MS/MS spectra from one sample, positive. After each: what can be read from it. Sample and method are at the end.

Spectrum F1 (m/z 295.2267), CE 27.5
(53.039, 13) C4H5+
(55.055, 25) C4H7+
(57.071, 8) C4H9+
(67.055, 49) C5H7+
(69.071, 39) C5H9+
(71.086, 9) C5H11+
(79.055, 33) C6H7+
(81.034, 59) C5H5O+
(81.070, 44) C6H9+
(83.050, 14) C5H7O+
(83.086, 13) C6H11+
(91.055, 21) C7H7+
(93.070, 37) C7H9+
(95.050, 32) C6H7O+
(95.086, 27) C7H11+
(97.102, 9) C7H13+ (loss of C11H18O3)
(105.070, 20) C8H9+ (loss of C10H22O3)
(107.086, 22) C8H11+ (loss of C10H20O3)
(109.065, 9) C7H9O+ (loss of C11H22O2)
(109.101, 13) C8H13+ (loss of C10H18O3)
(119.086, 8) C9H11+ (loss of C9H20O3)
(121.101, 9) C9H13+ (loss of C9H18O3)
(123.117, 9) C9H15+ (loss of C9H16O3)
(125.096, 11) C8H13O+ (loss of C10H18O2)
(133.102, 19) C10H13+ (loss of C8H18O3)
(135.117, 13) C10H15+ (loss of C8H16O3)
(147.117, 15) C11H15+ (loss of C7H16O3)
(149.132, 7) C11H17+ (loss of C7H14O3)
(151.112, 41) C10H15O+ (loss of C8H16O2)
(161.133, 10) C12H17+ (loss of C6H14O3)
(165.127, 9) C11H17O+ (loss of C7H14O2)
(179.143, 8) C12H19O+ (loss of C6H12O2)
(231.210, 11) C17H27+ (loss of CH2O2 + H2O)
(259.206, 6) C18H27O+ (loss of 2 H2O)
(277.216, 100) C18H29O2+ (loss of H2O)
(295.227, 12) precursor
The ion is C18H31O3+.

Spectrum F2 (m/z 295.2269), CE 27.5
(55.019, 16) C3H3O+
(55.055, 27) C4H7+
(57.071, 8) C4H9+
(67.055, 50) C5H7+
(69.071, 27) C5H9+
(71.086, 17) C5H11+
(79.055, 31) C6H7+
(81.034, 23) C5H5O+
(81.071, 44) C6H9+
(83.050, 9) C5H7O+
(83.086, 13) C6H11+
(91.055, 25) C7H7+
(93.071, 45) C7H9+
(95.050, 23) C6H7O+
(95.086, 39) C7H11+
(97.066, 10) C6H9O+ (loss of C12H22O2)
(97.102, 14) C7H13+ (loss of C11H18O3)
(99.081, 12) C6H11O+ (loss of C12H20O2)
(105.070, 23) C8H9+ (loss of C10H22O3)
(107.086, 24) C8H11+ (loss of C10H20O3)
(109.065, 10) C7H9O+ (loss of C11H22O2)
(109.102, 24) C8H13+ (loss of C10H18O3)
(119.086, 24) C9H11+ (loss of C9H20O3)
(121.101, 19) C9H13+ (loss of C9H18O3)
(123.081, 9) C8H11O+ (loss of C10H20O2)
(131.086, 10) C10H11+ (loss of C8H20O3)
(133.101, 20) C10H13+ (loss of C8H18O3)
(135.117, 13) C10H15+ (loss of C8H16O3)
(137.096, 18) C9H13O+ (loss of C9H18O2)
(139.112, 10) C9H15O+ (loss of C9H16O2)
(147.117, 10) C11H15+ (loss of C7H16O3)
(151.112, 19) C10H15O+ (loss of C8H16O2)
(171.118, 10)
(173.133, 17)
(277.216, 100) C18H29O2+ (loss of H2O)
(295.228, 91) precursor
The ion is C18H31O3+.

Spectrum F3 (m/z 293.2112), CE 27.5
(55.019, 17) C3H3O+
(55.055, 24) C4H7+
(67.055, 25) C5H7+
(69.071, 14) C5H9+
(79.055, 42) C6H7+
(81.071, 21) C6H9+
(83.086, 15) C6H11+
(91.055, 24) C7H7+
(93.070, 22) C7H9+
(95.050, 17) C6H7O+ (loss of C12H22O2)
(95.086, 15) C7H11+ (loss of C11H18O3)
(97.065, 23) C6H9O+ (loss of C12H20O2)
(97.102, 16) C7H13+ (loss of C11H16O3)
(105.070, 32) C8H9+ (loss of C10H20O3)
(107.050, 6) C7H7O+ (loss of C11H22O2)
(107.086, 91) C8H11+ (loss of C10H18O3)
(109.102, 8) C8H13+ (loss of C10H16O3)
(117.070, 6) C9H9+ (loss of C9H20O3)
(119.086, 16) C9H11+ (loss of C9H18O3)
(121.101, 7) C9H13+ (loss of C9H16O3)
(125.096, 16) C8H13O+ (loss of C10H16O2)
(131.086, 11) C10H11+ (loss of C8H18O3)
(133.101, 18) C10H13+ (loss of C8H16O3)
(135.081, 5) C9H11O+ (loss of C9H18O2)
(135.117, 7) C10H15+ (loss of C8H14O3)
(145.101, 13) C11H13+ (loss of C7H16O3)
(147.117, 11) C11H15+ (loss of C7H14O3)
(149.096, 15) C10H13O+ (loss of C8H16O2)
(159.117, 7) C12H15+ (loss of C6H14O3)
(163.112, 5) C11H15O+ (loss of C7H14O2)
(189.112, 15)
(223.133, 6) C13H19O3+ (loss of C5H10)
(239.179, 5)
(257.190, 10) C18H25O+ (loss of 2 H2O)
(275.201, 100) C18H27O2+ (loss of H2O)
(293.211, 20) precursor
The ion is C18H29O3+. Class: Fatty Acyls.

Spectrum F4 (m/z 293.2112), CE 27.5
(55.055, 16) C4H7+
(57.034, 5) C3H5O+
(67.055, 19) C5H7+
(69.071, 9) C5H9+
(79.055, 37) C6H7+
(81.071, 19) C6H9+
(83.086, 12) C6H11+
(91.055, 31) C7H7+
(93.070, 27) C7H9+
(95.050, 6) C6H7O+ (loss of C12H22O2)
(95.086, 13) C7H11+ (loss of C11H18O3)
(97.102, 14) C7H13+ (loss of C11H16O3)
(105.070, 36) C8H9+ (loss of C10H20O3)
(107.086, 94) C8H11+ (loss of C10H18O3)
(109.065, 7) C7H9O+ (loss of C11H20O2)
(109.102, 5) C8H13+ (loss of C10H16O3)
(117.070, 7) C9H9+ (loss of C9H20O3)
(119.086, 19) C9H11+ (loss of C9H18O3)
(121.102, 8) C9H13+ (loss of C9H16O3)
(125.096, 9) C8H13O+ (loss of C10H16O2)
(131.086, 9) C10H11+ (loss of C8H18O3)
(133.101, 20) C10H13+ (loss of C8H16O3)
(145.101, 13) C11H13+ (loss of C7H16O3)
(147.117, 14) C11H15+ (loss of C7H14O3)
(149.096, 7) C10H13O+ (loss of C8H16O2)
(159.117, 10) C12H15+ (loss of C6H14O3)
(161.132, 5) C12H17+ (loss of C6H12O3)
(185.133, 9)
(189.112, 13)
(203.143, 7) C14H19O+ (loss of C4H10O2)
(219.174, 6) C15H23O+ (loss of C3H6O2)
(221.154, 12) C14H21O2+ (loss of C4H8O)
(239.180, 7) C18H23+ (loss of 3 H2O)
(257.190, 13) C18H25O+ (loss of 2 H2O)
(275.201, 100) C18H27O2+ (loss of H2O)
(293.211, 10) precursor
The ion is C18H29O3+. Class: Fatty Acyls.

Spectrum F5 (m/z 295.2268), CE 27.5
(55.019, 39) C3H3O+
(55.055, 37) C4H7+
(57.071, 8) C4H9+
(67.055, 53) C5H7+
(69.071, 36) C5H9+
(71.086, 21) C5H11+
(79.055, 34) C6H7+
(81.034, 9) C5H5O+
(81.071, 58) C6H9+
(83.050, 12) C5H7O+
(83.086, 32) C6H11+
(91.055, 23) C7H7+
(93.070, 42) C7H9+
(95.050, 10) C6H7O+
(95.086, 38) C7H11+
(97.065, 43) C6H9O+ (loss of C12H22O2)
(97.102, 9) C7H13+ (loss of C11H18O3)
(99.081, 14) C6H11O+ (loss of C12H20O2)
(105.070, 26) C8H9+ (loss of C10H22O3)
(107.086, 25) C8H11+ (loss of C10H20O3)
(109.102, 19) C8H13+ (loss of C10H18O3)
(111.081, 10) C7H11O+ (loss of C11H20O2)
(119.086, 22) C9H11+ (loss of C9H20O3)
(121.101, 30) C9H13+ (loss of C9H18O3)
(123.117, 9) C9H15+ (loss of C9H16O3)
(133.101, 17) C10H13+ (loss of C8H18O3)
(135.117, 21) C10H15+ (loss of C8H16O3)
(147.117, 31) C11H15+ (loss of C7H16O3)
(149.133, 10) C11H17+ (loss of C7H14O3)
(151.112, 12) C10H15O+ (loss of C8H16O2)
(161.133, 16) C12H17+ (loss of C6H14O3)
(165.127, 12) C11H17O+ (loss of C7H14O2)
(179.143, 13) C12H19O+ (loss of C6H12O2)
(259.206, 12) C18H27O+ (loss of 2 H2O)
(277.216, 100) C18H29O2+ (loss of H2O)
(295.227, 26) precursor
The ion is C18H31O3+.

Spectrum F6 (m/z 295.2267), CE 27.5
(55.019, 14) C3H3O+
(55.055, 78) C4H7+
(57.071, 17) C4H9+
(67.055, 98) C5H7+
(69.071, 40) C5H9+
(71.086, 39) C5H11+
(79.055, 65) C6H7+
(81.034, 20) C5H5O+
(81.071, 71) C6H9+
(83.050, 19) C5H7O+
(83.086, 30) C6H11+
(91.055, 41) C7H7+
(93.071, 59) C7H9+
(95.050, 21) C6H7O+
(95.086, 53) C7H11+
(97.102, 51) C7H13+ (loss of C11H18O3)
(98.105, 19)
(99.081, 42) C6H11O+ (loss of C12H20O2)
(105.070, 38) C8H9+ (loss of C10H22O3)
(107.086, 58) C8H11+ (loss of C10H20O3)
(109.065, 14) C7H9O+ (loss of C11H22O2)
(109.102, 31) C8H13+ (loss of C10H18O3)
(117.070, 15) C9H9+ (loss of C9H22O3)
(119.086, 28) C9H11+ (loss of C9H20O3)
(121.102, 18) C9H13+ (loss of C9H18O3)
(125.097, 31) C8H13O+ (loss of C10H18O2)
(133.101, 19) C10H13+ (loss of C8H18O3)
(135.117, 19) C10H15+ (loss of C8H16O3)
(149.133, 14) C11H17+ (loss of C7H14O3)
(151.112, 27) C10H15O+ (loss of C8H16O2)
(161.133, 19) C12H17+ (loss of C6H14O3)
(163.112, 16) C11H15O+ (loss of C7H16O2)
(189.112, 23)
(259.206, 16) C18H27O+ (loss of 2 H2O)
(277.216, 100) C18H29O2+ (loss of H2O)
(295.227, 42) precursor
The ion is C18H31O3+.

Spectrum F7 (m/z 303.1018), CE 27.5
(57.071, 2)
(67.055, 2) C5H7+
(69.071, 2)
(70.066, 2)
(81.070, 2)
(88.076, 2)
(91.055, 2) C7H7+
(93.070, 2)
(95.086, 6)
(105.070, 4) C8H9+ (loss of C12H6O3)
(107.086, 2)
(109.101, 2)
(119.086, 3)
(121.101, 3)
(133.101, 2)
(135.117, 2)
(145.101, 1)
(147.117, 2)
(203.179, 2)
(232.088, 2)
(242.073, 4) C18H10O+•
(260.083, 6) C18H12O2+•
(270.067, 2)
(271.075, 4) C19H11O2+ (loss of CH4O)
(288.078, 35) C19H12O3+•
(303.101, 100) precursor
The ion is C20H15O3+.

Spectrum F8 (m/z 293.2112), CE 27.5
(55.055, 29) C4H7+
(67.055, 34) C5H7+
(69.071, 30) C5H9+
(70.101, 12)
(79.055, 44) C6H7+
(81.071, 67) C6H9+
(83.050, 14) C5H7O+
(83.086, 14) C6H11+
(91.055, 37) C7H7+
(93.071, 29) C7H9+
(95.050, 16) C6H7O+ (loss of C12H22O2)
(95.086, 50) C7H11+ (loss of C11H18O3)
(97.102, 17) C7H13+ (loss of C11H16O3)
(105.070, 29) C8H9+ (loss of C10H20O3)
(107.086, 100) C8H11+ (loss of C10H18O3)
(109.102, 27) C8H13+ (loss of C10H16O3)
(117.070, 10) C9H9+ (loss of C9H20O3)
(119.086, 16) C9H11+ (loss of C9H18O3)
(121.102, 13) C9H13+ (loss of C9H16O3)
(123.117, 10) C9H15+ (loss of C9H14O3)
(125.097, 12) C8H13O+ (loss of C10H16O2)
(131.086, 10) C10H11+ (loss of C8H18O3)
(133.101, 19) C10H13+ (loss of C8H16O3)
(134.997, 13)
(135.117, 9) C10H15+ (loss of C8H14O3)
(137.060, 19) C8H9O2+ (loss of C10H20O)
(138.063, 10)
(139.112, 16) C9H15O+ (loss of C9H14O2)
(140.115, 12)
(145.101, 9) C11H13+ (loss of C7H16O3)
(189.112, 11)
(247.076, 11)
(257.190, 10) C18H25O+ (loss of 2 H2O)
(275.072, 23)
(275.201, 79) C18H27O2+ (loss of H2O)
(276.168, 32)
The ion is C18H29O3+. Class: Fatty Acyls.

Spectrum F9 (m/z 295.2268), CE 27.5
(53.039, 3) C4H5+
(55.055, 13) C4H7+
(57.034, 4) C3H5O+
(67.055, 27) C5H7+
(69.071, 13) C5H9+
(71.086, 16) C5H11+
(79.055, 14) C6H7+
(81.034, 9) C5H5O+
(81.071, 19) C6H9+
(83.050, 8) C5H7O+
(83.086, 4) C6H11+
(85.065, 3) C5H9O+
(91.055, 9) C7H7+
(93.070, 18) C7H9+
(95.050, 13) C6H7O+
(95.086, 12) C7H11+
(97.065, 5) C6H9O+ (loss of C12H22O2)
(97.102, 3) C7H13+ (loss of C11H18O3)
(99.081, 10) C6H11O+ (loss of C12H20O2)
(105.070, 5) C8H9+ (loss of C10H22O3)
(107.086, 9) C8H11+ (loss of C10H20O3)
(109.065, 3) C7H9O+ (loss of C11H22O2)
(109.102, 11) C8H13+ (loss of C10H18O3)
(119.086, 7) C9H11+ (loss of C9H20O3)
(121.101, 8) C9H13+ (loss of C9H18O3)
(133.101, 3) C10H13+ (loss of C8H18O3)
(135.117, 5) C10H15+ (loss of C8H16O3)
(137.096, 8) C9H13O+ (loss of C9H18O2)
(147.117, 3) C11H15+ (loss of C7H16O3)
(151.112, 17) C10H15O+ (loss of C8H16O2)
(161.133, 3) C12H17+ (loss of C6H14O3)
(163.112, 3) C11H15O+ (loss of C7H16O2)
(179.143, 5) C12H19O+ (loss of C6H12O2)
(184.073, 3)
(277.216, 56) C18H29O2+ (loss of H2O)
(295.227, 100) precursor
The ion is C18H31O3+.

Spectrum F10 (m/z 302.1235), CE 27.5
(67.055, 28) C5H7+
(69.034, 14) C4H5O+
(69.071, 15) C5H9+
(81.034, 6) C5H5O+
(85.029, 37) C4H5O2+
(95.050, 43) C6H7O+
(97.029, 36) C5H5O2+
(103.039, 5) C4H7O3+ (loss of C9H13NO4)
(109.029, 7) C6H5O2+ (loss of C7H15NO5)
(112.076, 35) C6H10NO+ (loss of C7H10O6)
(127.039, 9) C6H7O3+ (loss of C7H13NO4)
(140.071, 100) C7H10NO2+ (loss of C6H10O5)
(154.086, 7) C8H12NO2+ (loss of C5H8O5)
(182.081, 59) C9H12NO3+ (loss of C4H8O4)
(206.081, 14) C11H12NO3+ (loss of C2H8O4)
(248.092, 8) C13H14NO4+ (loss of 3 H2O)
The ion is C13H20NO7+.

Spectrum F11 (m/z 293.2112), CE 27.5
(55.055, 19) C4H7+
(57.034, 7) C3H5O+
(67.055, 18) C5H7+
(69.071, 8) C5H9+
(79.055, 42) C6H7+
(81.071, 20) C6H9+
(83.086, 12) C6H11+
(91.055, 33) C7H7+
(93.070, 32) C7H9+
(95.050, 5) C6H7O+ (loss of C12H22O2)
(95.086, 16) C7H11+ (loss of C11H18O3)
(97.102, 14) C7H13+ (loss of C11H16O3)
(105.070, 38) C8H9+ (loss of C10H20O3)
(107.086, 100) C8H11+ (loss of C10H18O3)
(109.065, 8) C7H9O+ (loss of C11H20O2)
(109.102, 7) C8H13+ (loss of C10H16O3)
(117.070, 7) C9H9+ (loss of C9H20O3)
(119.086, 24) C9H11+ (loss of C9H18O3)
(121.101, 9) C9H13+ (loss of C9H16O3)
(125.096, 11) C8H13O+ (loss of C10H16O2)
(131.086, 10) C10H11+ (loss of C8H18O3)
(133.101, 19) C10H13+ (loss of C8H16O3)
(145.101, 15) C11H13+ (loss of C7H16O3)
(147.117, 16) C11H15+ (loss of C7H14O3)
(149.096, 7) C10H13O+ (loss of C8H16O2)
(159.117, 12) C12H15+ (loss of C6H14O3)
(161.133, 7) C12H17+ (loss of C6H12O3)
(185.133, 11)
(189.112, 12)
(203.143, 10) C14H19O+ (loss of C4H10O2)
(219.174, 8) C15H23O+ (loss of C3H6O2)
(221.154, 15) C14H21O2+ (loss of C4H8O)
(239.180, 7) C18H23+ (loss of 3 H2O)
(257.190, 14) C18H25O+ (loss of 2 H2O)
(275.201, 100) C18H27O2+ (loss of H2O)
(293.212, 7) precursor
The ion is C18H29O3+. Class: Fatty Acyls.

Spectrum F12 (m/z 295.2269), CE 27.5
(55.019, 16) C3H3O+
(55.055, 50) C4H7+
(57.071, 12) C4H9+
(67.055, 69) C5H7+
(69.071, 28) C5H9+
(69.976, 19)
(71.086, 38) C5H11+
(79.055, 39) C6H7+
(81.034, 10) C5H5O+
(81.071, 57) C6H9+
(83.050, 11) C5H7O+
(83.086, 28) C6H11+
(91.055, 27) C7H7+
(93.071, 43) C7H9+
(95.050, 17) C6H7O+
(95.086, 44) C7H11+
(97.102, 19) C7H13+ (loss of C11H18O3)
(99.081, 33) C6H11O+ (loss of C12H20O2)
(105.071, 21) C8H9+ (loss of C10H22O3)
(107.086, 27) C8H11+ (loss of C10H20O3)
(109.101, 23) C8H13+ (loss of C10H18O3)
(111.081, 21) C7H11O+ (loss of C11H20O2)
(119.086, 18) C9H11+ (loss of C9H20O3)
(121.101, 23) C9H13+ (loss of C9H18O3)
(125.096, 17) C8H13O+ (loss of C10H18O2)
(133.101, 19) C10H13+ (loss of C8H18O3)
(135.118, 17) C10H15+ (loss of C8H16O3)
(147.117, 13) C11H15+ (loss of C7H16O3)
(149.133, 15) C11H17+ (loss of C7H14O3)
(151.112, 29) C10H15O+ (loss of C8H16O2)
(161.133, 15) C12H17+ (loss of C6H14O3)
(179.143, 13) C12H19O+ (loss of C6H12O2)
(189.113, 16)
(259.205, 11) C18H27O+ (loss of 2 H2O)
(277.216, 100) C18H29O2+ (loss of H2O)
(295.227, 38) precursor
The ion is C18H31O3+.

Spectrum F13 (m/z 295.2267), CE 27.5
(55.019, 11) C3H3O+
(55.055, 47) C4H7+
(67.055, 88) C5H7+
(69.071, 29) C5H9+
(69.908, 10)
(71.086, 15) C5H11+
(79.055, 39) C6H7+
(81.034, 10) C5H5O+
(81.071, 61) C6H9+
(83.050, 11) C5H7O+
(83.086, 31) C6H11+
(91.055, 29) C7H7+
(93.070, 52) C7H9+
(95.050, 15) C6H7O+
(95.086, 40) C7H11+
(97.065, 11) C6H9O+ (loss of C12H22O2)
(97.102, 28) C7H13+ (loss of C11H18O3)
(99.081, 10) C6H11O+ (loss of C12H20O2)
(105.070, 23) C8H9+ (loss of C10H22O3)
(107.086, 34) C8H11+ (loss of C10H20O3)
(109.102, 31) C8H13+ (loss of C10H18O3)
(119.086, 16) C9H11+ (loss of C9H20O3)
(121.101, 21) C9H13+ (loss of C9H18O3)
(125.096, 21) C8H13O+ (loss of C10H18O2)
(131.085, 9) C10H11+ (loss of C8H20O3)
(133.102, 18) C10H13+ (loss of C8H18O3)
(135.117, 19) C10H15+ (loss of C8H16O3)
(139.111, 9) C9H15O+ (loss of C9H16O2)
(147.117, 12) C11H15+ (loss of C7H16O3)
(149.133, 13) C11H17+ (loss of C7H14O3)
(151.112, 13) C10H15O+ (loss of C8H16O2)
(161.133, 13) C12H17+ (loss of C6H14O3)
(189.112, 13)
(259.206, 16) C18H27O+ (loss of 2 H2O)
(277.216, 100) C18H29O2+ (loss of H2O)
(295.227, 55) precursor
The ion is C18H31O3+.

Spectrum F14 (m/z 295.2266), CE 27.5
(55.019, 11) C3H3O+
(55.055, 40) C4H7+
(57.071, 15) C4H9+
(67.055, 79) C5H7+
(69.071, 22) C5H9+
(71.086, 28) C5H11+
(79.055, 35) C6H7+
(81.034, 11) C5H5O+
(81.071, 49) C6H9+
(83.086, 24) C6H11+
(85.066, 15) C5H9O+
(91.055, 25) C7H7+
(93.071, 43) C7H9+
(95.049, 13) C6H7O+
(95.086, 34) C7H11+
(97.102, 27) C7H13+ (loss of C11H18O3)
(99.081, 29) C6H11O+ (loss of C12H20O2)
(105.070, 26) C8H9+ (loss of C10H22O3)
(107.050, 13) C7H7O+ (loss of C11H24O2)
(107.086, 33) C8H11+ (loss of C10H20O3)
(109.102, 27) C8H13+ (loss of C10H18O3)
(111.081, 11) C7H11O+ (loss of C11H20O2)
(119.086, 12) C9H11+ (loss of C9H20O3)
(121.102, 17) C9H13+ (loss of C9H18O3)
(125.096, 23) C8H13O+ (loss of C10H18O2)
(133.101, 11) C10H13+ (loss of C8H18O3)
(135.117, 22) C10H15+ (loss of C8H16O3)
(147.117, 13) C11H15+ (loss of C7H16O3)
(149.133, 11) C11H17+ (loss of C7H14O3)
(151.112, 34) C10H15O+ (loss of C8H16O2)
(161.133, 15) C12H17+ (loss of C6H14O3)
(189.112, 20)
(259.205, 13)
(277.086, 10)
(277.216, 100) C18H29O2+ (loss of H2O)
(295.226, 16) precursor
The ion is C18H31O3+.

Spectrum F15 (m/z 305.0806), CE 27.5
(81.071, 1)
(91.055, 1) C7H7+
(189.070, 13) C15H9+ (loss of C4H4O4)
(190.077, 2)
(202.078, 2)
(203.086, 1) C16H11+ (loss of C3H2O4)
(205.064, 3) C15H9O+ (loss of C4H4O3)
(206.072, 2)
(215.086, 2) C17H11+ (loss of C2H2O4)
(217.065, 11) C16H9O+ (loss of C3H4O3)
(218.073, 6) C16H10O+•
(219.080, 2)
(231.080, 2) C17H11O+ (loss of C2H2O3)
(233.059, 2)
(234.067, 5) C16H10O2+•
(244.052, 8)
(245.060, 32) C17H9O2+ (loss of C2H4O2)
(246.067, 4)
(259.076, 6) C18H11O2+ (loss of CH2O2)
(261.090, 7)
(262.063, 7) C17H10O3+•
(272.046, 3)
(273.055, 30)
(277.086, 3) C18H13O3+ (loss of CO)
(287.070, 9) C19H11O3+ (loss of H2O)
(289.050, 4)
(290.056, 2)
(305.081, 100) precursor
The ion is C19H13O4+.

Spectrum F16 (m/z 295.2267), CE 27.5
(55.019, 17) C3H3O+
(55.055, 39) C4H7+
(67.055, 62) C5H7+
(69.071, 36) C5H9+
(69.918, 18)
(71.086, 26) C5H11+
(79.055, 36) C6H7+
(81.034, 21) C5H5O+
(81.071, 69) C6H9+
(83.050, 13) C5H7O+
(83.086, 26) C6H11+
(91.055, 33) C7H7+
(93.070, 42) C7H9+
(95.050, 20) C6H7O+
(95.086, 41) C7H11+
(97.065, 14) C6H9O+ (loss of C12H22O2)
(97.102, 20) C7H13+ (loss of C11H18O3)
(99.081, 26) C6H11O+ (loss of C12H20O2)
(105.070, 25) C8H9+ (loss of C10H22O3)
(107.050, 14) C7H7O+ (loss of C11H24O2)
(107.086, 33) C8H11+ (loss of C10H20O3)
(109.102, 26) C8H13+ (loss of C10H18O3)
(111.081, 14) C7H11O+ (loss of C11H20O2)
(119.086, 18) C9H11+ (loss of C9H20O3)
(121.101, 19) C9H13+ (loss of C9H18O3)
(123.117, 14) C9H15+ (loss of C9H16O3)
(125.097, 17) C8H13O+ (loss of C10H18O2)
(133.101, 20) C10H13+ (loss of C8H18O3)
(135.117, 17) C10H15+ (loss of C8H16O3)
(147.117, 17) C11H15+ (loss of C7H16O3)
(151.112, 24) C10H15O+ (loss of C8H16O2)
(161.132, 17) C12H17+ (loss of C6H14O3)
(163.112, 12) C11H15O+ (loss of C7H16O2)
(259.206, 15) C18H27O+ (loss of 2 H2O)
(277.216, 100) C18H29O2+ (loss of H2O)
(295.227, 50) precursor
The ion is C18H31O3+.

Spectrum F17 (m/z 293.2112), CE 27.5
(55.019, 9) C3H3O+
(55.055, 57) C4H7+
(67.055, 41) C5H7+
(69.034, 8) C4H5O+
(69.071, 39) C5H9+
(79.055, 50) C6H7+
(81.071, 46) C6H9+
(83.050, 8) C5H7O+
(83.086, 31) C6H11+
(91.055, 34) C7H7+
(93.070, 50) C7H9+
(95.050, 21) C6H7O+ (loss of C12H22O2)
(95.086, 31) C7H11+ (loss of C11H18O3)
(97.065, 10) C6H9O+ (loss of C12H20O2)
(97.102, 58) C7H13+ (loss of C11H16O3)
(105.070, 27) C8H9+ (loss of C10H20O3)
(107.050, 13) C7H7O+ (loss of C11H22O2)
(107.086, 50) C8H11+ (loss of C10H18O3)
(109.101, 16) C8H13+ (loss of C10H16O3)
(117.070, 11) C9H9+ (loss of C9H20O3)
(119.086, 24) C9H11+ (loss of C9H18O3)
(121.102, 31) C9H13+ (loss of C9H16O3)
(125.096, 46) C8H13O+ (loss of C10H16O2)
(131.086, 19) C10H11+ (loss of C8H18O3)
(133.101, 23) C10H13+ (loss of C8H16O3)
(135.080, 24) C9H11O+ (loss of C9H18O2)
(139.112, 14) C9H15O+ (loss of C9H14O2)
(145.101, 12) C11H13+ (loss of C7H16O3)
(147.117, 13) C11H15+ (loss of C7H14O3)
(149.097, 11) C10H13O+ (loss of C8H16O2)
(189.112, 46)
(203.128, 14)
(237.149, 9) C14H21O3+ (loss of C4H8)
(257.190, 12) C18H25O+ (loss of 2 H2O)
(275.201, 100) C18H27O2+ (loss of H2O)
(293.211, 59) precursor
The ion is C18H29O3+.

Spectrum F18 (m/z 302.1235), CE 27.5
(56.966, 6)
(69.034, 13) C4H5O+
(70.066, 100) C4H8N+
(81.034, 5) C5H5O+
(84.081, 5) C5H10N+
(85.029, 9) C4H5O2+
(109.029, 4) C6H5O2+ (loss of C7H15NO5)
(112.076, 88) C6H10NO+ (loss of C7H10O6)
(116.071, 7) C5H10NO2+ (loss of C8H10O5)
(127.039, 10) C6H7O3+ (loss of C7H13NO4)
(134.060, 5) C8H8NO+ (loss of C5H12O6)
(140.071, 39) C7H10NO2+ (loss of C6H10O5)
(152.071, 11) C8H10NO2+ (loss of C5H10O5)
(158.081, 37) C7H12NO3+ (loss of C6H8O4)
(164.071, 7) C9H10NO2+ (loss of C4H10O5)
(172.953, 6)
(190.963, 5)
(302.123, 8) precursor
The ion is C13H20NO7+.

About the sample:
Species named by the depositors: Musa balbisiana
MS platform: Q Exactive
Dataset: Reference metabolome of Musa balbisiana, several tissues, redundant spectra removed
